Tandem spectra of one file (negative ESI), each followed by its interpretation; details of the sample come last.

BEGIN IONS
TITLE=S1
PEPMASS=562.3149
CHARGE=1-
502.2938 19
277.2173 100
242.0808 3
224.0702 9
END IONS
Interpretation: Lipid: LPC 18:3 (C26H48NO7P, [M+HCOO]-). Retention time: 135 s. Collision energy 27.5.
Annotated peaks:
- 224.0702 = C7H15NO5P-
- 277.2173 = C18H29O2-
- 502.2938 = C25H45NO7P- loss of C2H4O2

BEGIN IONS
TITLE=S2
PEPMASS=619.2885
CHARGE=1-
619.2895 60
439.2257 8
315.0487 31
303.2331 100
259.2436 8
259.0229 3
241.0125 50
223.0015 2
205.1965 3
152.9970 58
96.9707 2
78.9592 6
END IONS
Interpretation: lysophosphatidylinositol; LPI 20:4; C29H49O12P; [M-H]-. Retention time: 140 s. Collision energy 27.5.
Annotated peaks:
- 78.9592 = O3P-
- 152.9970 = C3H6O5P-
- 241.0125 = C6H10O8P-
- 259.2436 = C19H31-
- 303.2331 = C20H31O2-
- 315.0487 = C9H16O10P-
- 439.2257 = C23H36O6P-
- 619.2895 = C29H48O12P- (precursor)

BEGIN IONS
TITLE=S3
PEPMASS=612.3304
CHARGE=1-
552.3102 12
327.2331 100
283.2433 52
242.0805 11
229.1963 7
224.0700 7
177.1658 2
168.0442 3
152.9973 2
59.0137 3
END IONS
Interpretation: [M+HCOO]- of LPC 22:6, C30H50NO7P (rule-based lipid annotation). Retention time: 140 s. Collision energy 27.5.
Annotated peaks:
- 224.0700 = C7H15NO5P-
- 229.1963 = C17H25-
- 242.0805 = C7H17NO6P-
- 283.2433 = C21H31-
- 552.3102 = C29H47NO7P- loss of C2H4O2

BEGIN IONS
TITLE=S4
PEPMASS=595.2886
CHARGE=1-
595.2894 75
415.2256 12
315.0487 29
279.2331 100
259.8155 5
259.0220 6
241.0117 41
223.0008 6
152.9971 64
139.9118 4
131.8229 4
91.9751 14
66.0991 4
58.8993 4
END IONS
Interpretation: Level 3: LPI 18:2 | C27H49O12P | [M-H]-. Retention time: 141 s. Collision energy 27.5.
Annotated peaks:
- 152.9971 = C3H6O5P-
- 223.0008 = C6H8O7P-
- 241.0117 = C6H10O8P-
- 259.0220 = C6H12O9P-
- 279.2331 = C18H31O2-
- 315.0487 = C9H16O10P-
- 415.2256 = C21H36O6P-
- 595.2894 = C27H48O12P- (precursor)

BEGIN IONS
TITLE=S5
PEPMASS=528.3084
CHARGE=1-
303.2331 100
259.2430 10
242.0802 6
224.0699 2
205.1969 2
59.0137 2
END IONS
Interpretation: Likely formula C27H48NO7P ([M-H]-, ion C27H47NO7P-). Likely class: Glycerophospholipids. Retention time: 145 s. Collision energy 27.5.
Annotated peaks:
- 242.0802 = C7H17NO6P-
- 259.2430 = C19H31-
- 303.2331 = C20H31O2-

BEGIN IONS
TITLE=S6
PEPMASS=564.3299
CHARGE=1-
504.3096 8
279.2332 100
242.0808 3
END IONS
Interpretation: Likely formula C26H50NO7P ([M+HCOO]-, ion C27H51NO9P-). Retention time: 147 s. Collision energy 27.5.
Annotated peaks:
- 279.2332 = C18H31O2-
- 504.3096 = C25H47NO7P- loss of C2H4O2

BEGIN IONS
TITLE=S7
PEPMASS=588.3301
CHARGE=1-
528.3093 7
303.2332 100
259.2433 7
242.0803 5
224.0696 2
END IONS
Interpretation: LPC 20:4, C28H50NO7P, [M+HCOO]-; lysophosphatidylcholine by its class-specific fragments. The chain is known only by its carbons and double bonds. Retention time: 147 s. Collision energy 27.5.
Annotated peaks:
- 242.0803 = C7H17NO6P-
- 259.2433 = C19H31-
- 303.2332 = C20H31O2-
- 528.3093 = C27H47NO7P- loss of C2H4O2

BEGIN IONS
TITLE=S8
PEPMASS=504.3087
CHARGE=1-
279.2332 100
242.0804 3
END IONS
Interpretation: Likely formula C25H48NO7P ([M-H]-, ion C25H47NO7P-). Retention time: 147 s. Collision energy 27.5.
Annotated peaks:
- 279.2332 = C18H31O2-
Ranked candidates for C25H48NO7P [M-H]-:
- CCCCCC=CCC=CCCCCCCCC(=O)OCC(O)COP(=O)(O)OCCN(C)C (in silico): 0.13
- CCCCCC=CCC=CCCCCCCCC(=O)OC(CO)COP(=O)(O)OCCN(C)C: 0.13
- not listed: 0.74

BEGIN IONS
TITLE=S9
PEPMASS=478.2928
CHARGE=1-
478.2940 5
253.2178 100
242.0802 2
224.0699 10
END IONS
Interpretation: Likely formula C23H46NO7P ([M-H]-, ion C23H45NO7P-). Retention time: 150 s. Collision energy 27.5.
Annotated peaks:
- 224.0699 = C7H15NO5P-
- 253.2178 = C16H29O2-
- 478.2940 = C23H45NO7P- (precursor)
Ranked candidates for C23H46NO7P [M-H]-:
- CCCCCCC=CCCCCCCCC(=O)OCC(O)COP(=O)(O)OCCN(C)C (in silico): 0.15
- not listed: 0.85

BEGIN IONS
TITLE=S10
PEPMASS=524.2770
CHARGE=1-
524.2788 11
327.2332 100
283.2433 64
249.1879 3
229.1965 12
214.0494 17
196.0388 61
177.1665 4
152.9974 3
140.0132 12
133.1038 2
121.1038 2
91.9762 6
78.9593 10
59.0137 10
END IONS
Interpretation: Lipid: LPE 22:6 (C27H44NO7P, [M-H]-). Retention time: 153 s. Collision energy 27.5.
Annotated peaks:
- 59.0137 = C2H3O2-
- 78.9593 = O3P-
- 140.0132 = C2H7NO4P-
- 177.1665 = C13H21-
- 196.0388 = C5H11NO5P-
- 214.0494 = C5H13NO6P-
- 229.1965 = C17H25-
- 283.2433 = C21H31-
- 524.2788 = C27H43NO7P- (precursor)

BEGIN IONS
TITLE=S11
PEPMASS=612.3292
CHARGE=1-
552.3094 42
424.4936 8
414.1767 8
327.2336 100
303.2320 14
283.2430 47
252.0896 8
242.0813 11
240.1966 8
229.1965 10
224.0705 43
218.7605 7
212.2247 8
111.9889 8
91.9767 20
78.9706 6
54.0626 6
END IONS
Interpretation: Lipid: LPC 22:6 (C30H50NO7P, [M+HCOO]-). Retention time: 162 s. Collision energy 27.5.
Annotated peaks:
- 224.0705 = C7H15NO5P-
- 229.1965 = C17H25-
- 240.1966 = C14H26NO2-
- 252.0896 = C12H14NO5-
- 283.2430 = C21H31-
- 303.2320 = C20H31O2-
- 552.3094 = C29H47NO7P- loss of C2H4O2

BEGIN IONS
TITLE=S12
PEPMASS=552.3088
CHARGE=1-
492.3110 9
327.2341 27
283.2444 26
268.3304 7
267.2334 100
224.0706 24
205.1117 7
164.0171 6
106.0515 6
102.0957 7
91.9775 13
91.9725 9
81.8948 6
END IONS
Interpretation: Ion formula C29H47NO7P-; adduct and structure open. Another ion of the same compound would help confirm this. Retention time: 163 s. Collision energy 27.5.
Annotated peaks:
- 106.0515 = C3H8NO3-
- 224.0706 = C7H15NO5P-
- 267.2334 = C17H31O2-
- 283.2444 = C21H31-

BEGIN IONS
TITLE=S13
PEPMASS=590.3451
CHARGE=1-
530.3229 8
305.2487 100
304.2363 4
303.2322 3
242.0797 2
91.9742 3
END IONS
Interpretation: [M+HCOO]- of LPC 20:3, C28H52NO7P (rule-based lipid annotation). Retention time: 165 s. Collision energy 27.5.
Annotated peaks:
- 305.2487 = C20H33O2-
- 530.3229 = C27H49NO7P- loss of C2H4O2

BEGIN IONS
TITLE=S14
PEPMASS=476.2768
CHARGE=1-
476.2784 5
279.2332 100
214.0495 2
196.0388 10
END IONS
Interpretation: [M-H]- of LPE 18:2, C23H44NO7P (rule-based lipid annotation). Retention time: 165 s. Collision energy 27.5.
Annotated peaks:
- 196.0388 = C5H11NO5P-
- 279.2332 = C18H31O2-
- 476.2784 = C23H43NO7P- (precursor)

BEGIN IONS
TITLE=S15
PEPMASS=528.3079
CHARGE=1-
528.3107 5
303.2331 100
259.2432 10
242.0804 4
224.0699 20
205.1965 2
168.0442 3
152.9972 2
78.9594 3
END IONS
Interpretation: Ion formula C27H47NO7P-; adduct and structure open. Likely class: Glycerophospholipids. Retention time: 167 s. Collision energy 27.5.
Annotated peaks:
- 224.0699 = C7H15NO5P-
- 259.2432 = C19H31-
- 303.2331 = C20H31O2-
- 528.3107 = C27H47NO7P- (precursor)

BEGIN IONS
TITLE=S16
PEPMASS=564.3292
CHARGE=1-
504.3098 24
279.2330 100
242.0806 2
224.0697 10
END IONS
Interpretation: Fragments are those of a lysophosphatidylcholine. Mass fits LPC 18:2, C26H50NO7P, as [M+HCOO]-. Retention time: 168 s. Collision energy 27.5.
Annotated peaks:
- 224.0697 = C7H15NO5P-
- 279.2330 = C18H31O2-
- 504.3098 = C25H47NO7P- loss of C2H4O2

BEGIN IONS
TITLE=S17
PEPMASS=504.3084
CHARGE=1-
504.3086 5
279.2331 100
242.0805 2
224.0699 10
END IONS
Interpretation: Likely formula C25H48NO7P ([M-H]-, ion C25H47NO7P-). Likely class: Glycerophospholipids. Retention time: 168 s. Collision energy 27.5.
Annotated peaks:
- 224.0699 = C7H15NO5P-
- 279.2331 = C18H31O2-
- 504.3086 = C25H47NO7P- (precursor)
Ranked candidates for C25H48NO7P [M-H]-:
- CCCCCC=CCC=CCCCCCCCC(=O)OCC(O)COP(=O)(O)OCCN(C)C (in silico): 0.13
- CCCCCC=CCC=CCCCCCCCC(=O)OC(CO)COP(=O)(O)OCCN(C)C: 0.13
- not listed: 0.74

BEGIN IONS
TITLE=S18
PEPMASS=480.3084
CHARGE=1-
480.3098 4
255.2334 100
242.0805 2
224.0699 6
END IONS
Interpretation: Ion formula C23H47NO7P-; adduct and structure open. Likely class: Glycerophospholipids. Retention time: 180 s. Collision energy 27.5.
Annotated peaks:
- 224.0699 = C7H15NO5P-
- 255.2334 = C16H31O2-
- 480.3098 = C23H47NO7P- (precursor)

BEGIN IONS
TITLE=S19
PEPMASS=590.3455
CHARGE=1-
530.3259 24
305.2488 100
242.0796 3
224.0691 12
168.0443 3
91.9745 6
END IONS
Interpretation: [M+HCOO]- of LPC 20:3, C28H52NO7P (rule-based lipid annotation). The chain is known only by its carbons and double bonds. Retention time: 187 s. Collision energy 27.5.
Annotated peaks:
- 224.0691 = C7H15NO5P-
- 305.2488 = C20H33O2-
- 530.3259 = C27H49NO7P- loss of C2H4O2

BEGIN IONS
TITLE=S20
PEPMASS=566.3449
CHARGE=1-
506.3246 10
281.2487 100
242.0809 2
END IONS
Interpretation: [M+HCOO]- of LPC 18:1, C26H52NO7P (rule-based lipid annotation). Retention time: 187 s. Collision energy 27.5.
Annotated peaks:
- 281.2487 = C18H33O2-
- 506.3246 = C25H49NO7P- loss of C2H4O2

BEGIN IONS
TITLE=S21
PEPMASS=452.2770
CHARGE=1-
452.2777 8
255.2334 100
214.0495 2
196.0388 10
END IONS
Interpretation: lysophosphatidylethanolamine; LPE 16:0; C21H44NO7P; [M-H]-. Retention time: 189 s. Collision energy 27.5.
Annotated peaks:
- 196.0388 = C5H11NO5P-
- 255.2334 = C16H31O2-
- 452.2777 = C21H43NO7P- (precursor)

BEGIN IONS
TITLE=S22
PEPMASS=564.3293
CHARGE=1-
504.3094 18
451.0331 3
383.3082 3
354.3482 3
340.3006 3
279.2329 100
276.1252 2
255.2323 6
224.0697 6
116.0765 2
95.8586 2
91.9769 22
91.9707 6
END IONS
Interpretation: Fragments are those of a lysophosphatidylcholine. Mass fits LPC 18:2, C26H50NO7P, as [M+HCOO]-. Retention time: 190 s. Collision energy 27.5.
Annotated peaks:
- 224.0697 = C7H15NO5P-
- 255.2323 = C16H31O2-
- 279.2329 = C18H31O2-
- 504.3094 = C25H47NO7P- loss of C2H4O2

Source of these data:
Organism: Mus musculus
Acquired on: Thermo Q Exactive Orbitrap
This injection: medium: control diet; material: blood plasma; treatment: vehicle; chromatography: Reversed phase; Thermo Acclaim C30 (150 x 2.1mm,3um)
Project: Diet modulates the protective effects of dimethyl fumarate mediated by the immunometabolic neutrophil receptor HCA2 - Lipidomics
